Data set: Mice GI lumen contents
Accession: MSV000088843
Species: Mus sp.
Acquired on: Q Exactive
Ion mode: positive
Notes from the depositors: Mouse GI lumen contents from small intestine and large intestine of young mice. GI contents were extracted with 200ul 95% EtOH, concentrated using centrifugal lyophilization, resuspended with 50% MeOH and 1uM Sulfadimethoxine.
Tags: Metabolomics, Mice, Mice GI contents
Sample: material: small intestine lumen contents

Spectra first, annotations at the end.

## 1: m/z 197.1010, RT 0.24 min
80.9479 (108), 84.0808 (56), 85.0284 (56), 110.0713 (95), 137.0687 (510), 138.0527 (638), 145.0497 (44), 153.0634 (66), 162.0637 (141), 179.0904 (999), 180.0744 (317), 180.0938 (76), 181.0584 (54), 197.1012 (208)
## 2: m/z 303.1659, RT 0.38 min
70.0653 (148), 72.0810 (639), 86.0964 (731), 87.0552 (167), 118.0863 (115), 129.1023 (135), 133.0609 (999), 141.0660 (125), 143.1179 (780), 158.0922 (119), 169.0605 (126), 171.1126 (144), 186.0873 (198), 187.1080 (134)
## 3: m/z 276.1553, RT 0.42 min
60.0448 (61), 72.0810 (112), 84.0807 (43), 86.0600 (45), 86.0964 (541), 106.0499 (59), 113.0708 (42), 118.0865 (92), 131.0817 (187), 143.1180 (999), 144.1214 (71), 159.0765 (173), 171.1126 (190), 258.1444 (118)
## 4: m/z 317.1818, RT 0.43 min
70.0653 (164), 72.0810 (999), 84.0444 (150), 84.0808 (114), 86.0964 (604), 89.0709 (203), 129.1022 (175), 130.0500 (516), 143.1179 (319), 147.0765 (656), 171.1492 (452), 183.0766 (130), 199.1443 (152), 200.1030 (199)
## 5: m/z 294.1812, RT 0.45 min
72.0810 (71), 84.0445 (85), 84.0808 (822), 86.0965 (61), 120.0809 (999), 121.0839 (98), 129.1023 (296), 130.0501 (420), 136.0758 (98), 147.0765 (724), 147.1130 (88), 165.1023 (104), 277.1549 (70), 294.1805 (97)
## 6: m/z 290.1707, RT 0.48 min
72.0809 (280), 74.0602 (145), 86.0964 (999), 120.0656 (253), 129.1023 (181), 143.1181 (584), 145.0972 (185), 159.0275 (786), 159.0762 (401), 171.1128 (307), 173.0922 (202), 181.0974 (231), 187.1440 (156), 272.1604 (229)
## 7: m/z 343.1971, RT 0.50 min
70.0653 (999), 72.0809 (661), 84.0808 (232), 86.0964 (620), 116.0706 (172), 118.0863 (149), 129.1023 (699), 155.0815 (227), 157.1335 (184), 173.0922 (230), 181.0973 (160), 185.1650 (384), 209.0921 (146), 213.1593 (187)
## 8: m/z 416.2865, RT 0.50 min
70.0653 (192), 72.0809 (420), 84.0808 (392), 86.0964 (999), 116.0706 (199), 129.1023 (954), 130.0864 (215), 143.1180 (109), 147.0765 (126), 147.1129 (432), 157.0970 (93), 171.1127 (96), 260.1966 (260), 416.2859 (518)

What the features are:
1 (197.1010): [M+Na]+ of Arginine (C6H14N4O2); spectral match. N=C(N)NCCCC(N)C(=O)O. Belongs to Organic acids and derivatives > Carboxylic acids and derivatives.
Peaks: m/z 197.1012 C6H14N4NaO2+ (precursor) | m/z 180.0744 C6H11N3NaO2+ | m/z 179.0904 C6H12N4NaO+ | m/z 138.0527 C5H9NNaO2+ | m/z 137.0687 C5H10N2NaO+ | m/z 110.0713 C5H8N3+
2 (303.1659): Ion C12H23N4O5+, likely [M+H]+ of C12H22N4O5; structure open. Class: Polypeptides.
Peaks: m/z 187.1080 C8H15N2O3+ | m/z 186.0873 C7H12N3O3+ | m/z 171.1126 C8H15N2O2+ | m/z 169.0605 C7H9N2O3+ | m/z 158.0922 C6H12N3O2+ | m/z 143.1179 C7H15N2O+ | m/z 141.0660 C6H9N2O2+ | m/z 133.0609 C4H9N2O3+ | m/z 129.1023 C6H13N2O+ | m/z 118.0863 C5H12NO2+ | m/z 87.0552 C3H7N2O+ | m/z 86.0964 C5H12N+ | m/z 72.0810 C4H10N+ | m/z 70.0653 C4H8N+
3 (276.1553): Ion C11H22N3O5+, likely [M+H]+ of C11H21N3O5; structure open. Class: Polypeptides.
Candidates for C11H21N3O5 [M+H]+, with the chance of each: Gly-Leu-Ser, CC(C)CC(NC(=O)CN)C(=O)NC(CO)C(=O)O (0.15) | other (0.85)
Peaks: m/z 258.1444 C11H20N3O4+ | m/z 171.1126 C8H15N2O2+ | m/z 159.0765 C6H11N2O3+ | m/z 143.1180 C7H15N2O+ | m/z 131.0817 C5H11N2O2+ | m/z 118.0865 C5H12NO2+ | m/z 113.0708 C5H9N2O+ | m/z 106.0499 C3H8NO3+ | m/z 86.0964 C5H12N+ | m/z 86.0600 C4H8NO+ | m/z 84.0807 C5H10N+ | m/z 72.0810 C4H10N+ | m/z 60.0448 C2H6NO+
4 (317.1818): Ion C13H25N4O5+, likely [M+H]+ of C13H24N4O5; structure open.
Peaks: m/z 200.1030 C8H14N3O3+ | m/z 199.1443 C10H19N2O2+ | m/z 183.0766 C8H11N2O3+ | m/z 171.1492 C9H19N2O+ | m/z 147.0765 C5H11N2O3+ | m/z 143.1179 C7H15N2O+ | m/z 130.0500 C5H8NO3+ | m/z 129.1022 C6H13N2O+ | m/z 89.0709 C3H9N2O+ | m/z 86.0964 C5H12N+ | m/z 84.0808 C5H10N+ | m/z 84.0444 C4H6NO+ | m/z 72.0810 C4H10N+ | m/z 70.0653 C4H8N+
5 (294.1812): Ion C15H24N3O3+, likely [M+H]+ of C15H23N3O3; structure open. Confidence 0.92.
Candidates for C15H23N3O3 [M+H]+, with the chance of each: phenylalanyllysine, NCCCCC(NC(=O)C(N)Cc1ccccc1)C(=O)O (0.39) | Lysylphenylalanine, NCCCCC(N)C(=O)NC(Cc1ccccc1)C(=O)O (0.25) | NC(CCCCNC(=O)C(N)Cc1ccccc1)C(=O)O (0.03) | other (0.33)
Peaks: m/z 294.1805 C15H24N3O3+ (precursor) | m/z 277.1549 C15H21N2O3+ | m/z 165.1023 C9H13N2O+ | m/z 147.1130 C6H15N2O2+ | m/z 147.0765 C5H11N2O3+ | m/z 136.0758 C8H10NO+ | m/z 130.0501 C5H8NO3+ | m/z 129.1023 C6H13N2O+ | m/z 120.0809 C8H10N+ | m/z 86.0965 C5H12N+ | m/z 84.0808 C5H10N+ | m/z 84.0445 C4H6NO+ | m/z 72.0810 C4H10N+
6 (290.1707): Ion C12H24N3O5+, likely [M+H]+ of C12H23N3O5; structure open.
Candidates for C12H23N3O5 [M+H]+, with the chance of each: Leu-Gly-Thr, CC(C)CC(N)C(=O)NCC(=O)NC(C(=O)O)C(C)O (0.08) | Gly-Ile-Thr, CCC(C)C(NC(=O)CN)C(=O)NC(C(=O)O)C(C)O (0.06) | other (0.86)
Peaks: m/z 272.1604 C12H22N3O4+ | m/z 187.1440 C9H19N2O2+ | m/z 181.0974 C9H13N2O2+ | m/z 173.0922 C7H13N2O3+ | m/z 171.1128 C8H15N2O2+ | m/z 159.0762 C6H11N2O3+ | m/z 159.0275 C4H5N3O4+• | m/z 145.0972 C6H13N2O2+ | m/z 143.1181 C7H15N2O+ | m/z 129.1023 C6H13N2O+ | m/z 120.0656 C4H10NO3+ | m/z 86.0964 C5H12N+ | m/z 74.0602 C3H8NO+ | m/z 72.0809 C4H10N+
7 (343.1971): Ion C15H27N4O5+, likely [M+H]+ of C15H26N4O5; structure open. Confidence 0.94.
Peaks: m/z 213.1593 C11H21N2O2+ | m/z 209.0921 C10H13N2O3+ | m/z 185.1650 C10H21N2O+ | m/z 181.0973 C9H13N2O2+ | m/z 173.0922 C7H13N2O3+ | m/z 157.1335 C8H17N2O+ | m/z 155.0815 C7H11N2O2+ | m/z 129.1023 C6H13N2O+ | m/z 118.0863 C5H12NO2+ | m/z 116.0706 C5H10NO2+ | m/z 86.0964 C5H12N+ | m/z 84.0808 C5H10N+ | m/z 72.0809 C4H10N+ | m/z 70.0653 C4H8N+
8 (416.2865): Ion C19H38N5O5+, likely [M+H]+ of C19H37N5O5; structure open. Class: Polypeptides. Confidence 0.97.
Peaks: m/z 416.2859 C19H38N5O5+ (precursor) | m/z 260.1966 C12H26N3O3+ | m/z 171.1127 C8H15N2O2+ | m/z 157.0970 C7H13N2O2+ | m/z 147.1129 C6H15N2O2+ | m/z 147.0765 C5H11N2O3+ | m/z 143.1180 C7H15N2O+ | m/z 130.0864 C6H12NO2+ | m/z 129.1023 C6H13N2O+ | m/z 116.0706 C5H10NO2+ | m/z 86.0964 C5H12N+ | m/z 84.0808 C5H10N+ | m/z 72.0809 C4H10N+ | m/z 70.0653 C4H8N+
